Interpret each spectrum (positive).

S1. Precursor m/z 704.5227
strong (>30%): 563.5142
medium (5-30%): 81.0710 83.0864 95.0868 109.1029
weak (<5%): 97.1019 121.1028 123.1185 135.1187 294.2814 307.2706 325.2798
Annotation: Ion formula C38H75NO8P+; adduct and structure open. Class: Glycerophospholipids. Estimated probability 0.91. Eluted at 3.5 min.
Peak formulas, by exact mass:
m/z 563.5142 C33H72O4P+
m/z 97.1019 C7H13+
m/z 83.0864 C6H11+

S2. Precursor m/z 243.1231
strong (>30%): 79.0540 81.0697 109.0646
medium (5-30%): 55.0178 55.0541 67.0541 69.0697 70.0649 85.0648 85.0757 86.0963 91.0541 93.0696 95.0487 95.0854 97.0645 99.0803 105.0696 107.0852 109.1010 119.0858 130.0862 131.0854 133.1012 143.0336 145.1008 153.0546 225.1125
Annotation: Formula only (level 4): C12H18O5, [M+H]+. Eluted at 3.5 min.
Peak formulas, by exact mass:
m/z 225.1125 C12H17O4+
m/z 153.0546 C8H9O3+
m/z 145.1008 C11H13+
m/z 143.0336 C6H7O4+
m/z 133.1012 C10H13+
m/z 131.0854 C10H11+
m/z 119.0858 C9H11+
m/z 109.1010 C8H13+
m/z 109.0646 C7H9O+
m/z 107.0852 C8H11+
m/z 105.0696 C8H9+
m/z 99.0803 C6H11O+
m/z 97.0645 C6H9O+
m/z 95.0854 C7H11+
m/z 95.0487 C6H7O+
m/z 93.0696 C7H9+
m/z 91.0541 C7H7+
m/z 85.0648 C5H9O+
m/z 81.0697 C6H9+
m/z 79.0540 C6H7+
m/z 69.0697 C5H9+
m/z 67.0541 C5H7+
m/z 55.0541 C4H7+
m/z 55.0178 C3H3O+

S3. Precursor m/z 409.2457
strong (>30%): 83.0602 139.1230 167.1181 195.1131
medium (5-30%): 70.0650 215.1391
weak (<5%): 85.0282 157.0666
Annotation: C20H33N4O5+; most likely C20H32N4O5 as [M+H]+. No structure assigned. Class: Carboxylic acids and derivatives. Estimated probability 0.93. Eluted at 3.6 min.
Peak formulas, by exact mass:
m/z 215.1391 C10H19N2O3+
m/z 195.1131 C10H15N2O2+
m/z 167.1181 C9H15N2O+
m/z 139.1230 C8H15N2+
m/z 83.0602 C4H7N2+
m/z 70.0650 C4H8N+

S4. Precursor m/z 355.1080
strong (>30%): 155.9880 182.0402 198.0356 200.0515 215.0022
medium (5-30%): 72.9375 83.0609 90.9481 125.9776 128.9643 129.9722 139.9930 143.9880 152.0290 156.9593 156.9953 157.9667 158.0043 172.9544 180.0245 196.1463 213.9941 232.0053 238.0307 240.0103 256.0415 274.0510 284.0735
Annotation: Unknown. Eluted at 3.6 min.

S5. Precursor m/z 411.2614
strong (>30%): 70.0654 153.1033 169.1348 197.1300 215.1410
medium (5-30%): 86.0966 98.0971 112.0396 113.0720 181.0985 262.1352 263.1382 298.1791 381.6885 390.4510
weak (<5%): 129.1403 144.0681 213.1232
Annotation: C20H35N4O5+; most likely C20H34N4O5 as [M+H]+. No structure assigned. Class: Polypeptides. Estimated probability 0.97. Eluted at 3.6 min.
Peak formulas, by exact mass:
m/z 298.1791 C19H24NO2+
m/z 263.1382 C14H19N2O3+
m/z 215.1410 C13H17N3+•
m/z 213.1232 C10H17N2O3+
m/z 112.0396 C5H6NO2+
m/z 98.0971 C6H12N+
m/z 86.0966 C5H12N+
m/z 70.0654 C4H8N+

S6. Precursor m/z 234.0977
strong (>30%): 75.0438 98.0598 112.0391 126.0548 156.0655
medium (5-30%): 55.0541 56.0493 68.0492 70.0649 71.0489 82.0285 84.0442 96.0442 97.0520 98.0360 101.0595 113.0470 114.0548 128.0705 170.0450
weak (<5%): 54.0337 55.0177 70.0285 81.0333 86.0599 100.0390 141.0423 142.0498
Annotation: C9H16NO6+; most likely C9H15NO6 as [M+H]+. No structure assigned. Estimated probability 0.97. Eluted at 3.7 min.
Peak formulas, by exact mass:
m/z 170.0450 C7H8NO4+
m/z 156.0655 C7H10NO3+
m/z 142.0498 C6H8NO3+
m/z 128.0705 C6H10NO2+
m/z 126.0548 C6H8NO2+
m/z 114.0548 C5H8NO2+
m/z 112.0391 C5H6NO2+
m/z 101.0595 C5H9O2+
m/z 98.0598 C5H8NO+
m/z 96.0442 C5H6NO+
m/z 84.0442 C4H6NO+
m/z 82.0285 C4H4NO+
m/z 75.0438 C3H7O2+
m/z 71.0489 C4H7O+
m/z 70.0649 C4H8N+
m/z 68.0492 C4H6N+
m/z 56.0493 C3H6N+
m/z 55.0541 C4H7+
m/z 54.0337 C3H4N+

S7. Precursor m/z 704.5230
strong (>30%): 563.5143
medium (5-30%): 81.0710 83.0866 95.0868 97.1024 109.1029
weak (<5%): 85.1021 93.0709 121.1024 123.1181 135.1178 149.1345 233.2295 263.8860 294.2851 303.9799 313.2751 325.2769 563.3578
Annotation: Ion formula C38H75NO8P+; adduct and structure open. Class: Glycerophospholipids. Estimated probability 0.91. Eluted at 3.7 min.
Peak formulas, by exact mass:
m/z 563.5143 C33H72O4P+

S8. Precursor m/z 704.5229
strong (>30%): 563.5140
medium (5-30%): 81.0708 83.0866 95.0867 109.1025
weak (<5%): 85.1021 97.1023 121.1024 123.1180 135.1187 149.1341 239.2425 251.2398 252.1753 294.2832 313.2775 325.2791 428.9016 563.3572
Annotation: Ion formula C38H75NO8P+; adduct and structure open. Class: Glycerophospholipids. Estimated probability 0.91. Eluted at 3.7 min.
Peak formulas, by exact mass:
m/z 563.5140 C33H72O4P+
m/z 81.0708 C6H9+

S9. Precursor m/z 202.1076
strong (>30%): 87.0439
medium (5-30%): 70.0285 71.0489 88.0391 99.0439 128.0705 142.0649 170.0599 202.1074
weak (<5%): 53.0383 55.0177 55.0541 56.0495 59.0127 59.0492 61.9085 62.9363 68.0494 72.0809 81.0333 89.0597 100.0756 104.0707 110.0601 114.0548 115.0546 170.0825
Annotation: Ion formula C9H16NO4+; adduct and structure open. Estimated probability 0.99. Eluted at 3.7 min.
Peak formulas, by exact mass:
m/z 202.1074 C9H16NO4+ precursor
m/z 128.0705 C6H10NO2+
m/z 99.0439 C5H7O2+
m/z 88.0391 C3H6NO2+
m/z 87.0439 C4H7O2+
m/z 71.0489 C4H7O+
m/z 70.0285 C3H4NO+
m/z 59.0127 C2H3O2+
m/z 55.0541 C4H7+

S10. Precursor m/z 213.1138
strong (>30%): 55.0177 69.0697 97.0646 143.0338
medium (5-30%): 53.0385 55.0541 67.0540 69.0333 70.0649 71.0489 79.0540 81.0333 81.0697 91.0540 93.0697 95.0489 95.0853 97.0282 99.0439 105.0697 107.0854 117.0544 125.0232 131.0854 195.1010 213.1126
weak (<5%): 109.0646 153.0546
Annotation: Ion formula C11H17O4+; adduct and structure open. Estimated probability 1.00. Eluted at 3.8 min.
Peak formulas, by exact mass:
m/z 213.1126 C11H17O4+ precursor
m/z 195.1010 C11H15O3+
m/z 153.0546 C8H9O3+
m/z 143.0338 C6H7O4+
m/z 131.0854 C10H11+
m/z 125.0232 C6H5O3+
m/z 117.0544 C5H9O3+
m/z 109.0646 C7H9O+
m/z 107.0854 C8H11+
m/z 105.0697 C8H9+
m/z 99.0439 C5H7O2+
m/z 97.0646 C6H9O+
m/z 97.0282 C5H5O2+
m/z 95.0853 C7H11+
m/z 95.0489 C6H7O+
m/z 93.0697 C7H9+
m/z 91.0540 C7H7+
m/z 81.0697 C6H9+
m/z 81.0333 C5H5O+
m/z 79.0540 C6H7+
m/z 71.0489 C4H7O+
m/z 69.0697 C5H9+
m/z 69.0333 C4H5O+
m/z 67.0540 C5H7+
m/z 55.0541 C4H7+
m/z 55.0177 C3H3O+
m/z 53.0385 C4H5+

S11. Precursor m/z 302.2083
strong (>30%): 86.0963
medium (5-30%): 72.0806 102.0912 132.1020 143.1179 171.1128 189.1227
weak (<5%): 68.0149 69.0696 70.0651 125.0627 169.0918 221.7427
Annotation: C14H28N3O4+; most likely C14H27N3O4 as [M+H]+. No structure assigned. Estimated probability 0.94. Eluted at 3.8 min.
Ranked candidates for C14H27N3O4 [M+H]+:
Gly-Ile-Ile, CCC(C)C(NC(=O)C(NC(=O)CN)C(C)CC)C(=O)O, p=0.17
Gly-Leu-Ile, CCC(C)C(NC(=O)C(CC(C)C)NC(=O)CN)C(=O)O, p=0.05
Gly-Ile-Leu, CCC(C)C(NC(=O)CN)C(=O)NC(CC(C)C)C(=O)O, p=0.04
other, p=0.74
Peak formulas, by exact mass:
m/z 189.1227 C8H17N2O3+
m/z 171.1128 C8H15N2O2+
m/z 143.1179 C7H15N2O+
m/z 132.1020 C6H14NO2+
m/z 102.0912 C5H12NO+
m/z 86.0963 C5H12N+
m/z 72.0806 C4H10N+
m/z 70.0651 C4H8N+
m/z 69.0696 C5H9+

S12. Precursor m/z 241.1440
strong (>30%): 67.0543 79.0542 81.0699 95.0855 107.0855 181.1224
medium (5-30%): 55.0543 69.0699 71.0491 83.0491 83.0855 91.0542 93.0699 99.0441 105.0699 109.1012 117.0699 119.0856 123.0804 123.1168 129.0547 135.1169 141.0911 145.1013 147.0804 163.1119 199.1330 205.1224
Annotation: C13H21O4+; most likely C13H20O4 as [M+H]+. No structure assigned. Estimated probability 0.82. Eluted at 3.8 min.
Peak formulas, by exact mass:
m/z 205.1224 C13H17O2+
m/z 199.1330 C11H19O3+
m/z 181.1224 C11H17O2+
m/z 163.1119 C11H15O+
m/z 147.0804 C10H11O+
m/z 145.1013 C11H13+
m/z 141.0911 C8H13O2+
m/z 135.1169 C10H15+
m/z 129.0547 C6H9O3+
m/z 123.1168 C9H15+
m/z 123.0804 C8H11O+
m/z 119.0856 C9H11+
m/z 117.0699 C9H9+
m/z 109.1012 C8H13+
m/z 107.0855 C8H11+
m/z 105.0699 C8H9+
m/z 99.0441 C5H7O2+
m/z 95.0855 C7H11+
m/z 93.0699 C7H9+
m/z 91.0542 C7H7+
m/z 83.0855 C6H11+
m/z 83.0491 C5H7O+
m/z 81.0699 C6H9+
m/z 79.0542 C6H7+
m/z 71.0491 C4H7O+
m/z 69.0699 C5H9+
m/z 67.0543 C5H7+
m/z 55.0543 C4H7+

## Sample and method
Organism: Streptomyces coelicolor
Mass spectrometer: Orbitrap ID-X
Method: Orbitrap ID-X LC-MS/MS
Extract: butanol
Project: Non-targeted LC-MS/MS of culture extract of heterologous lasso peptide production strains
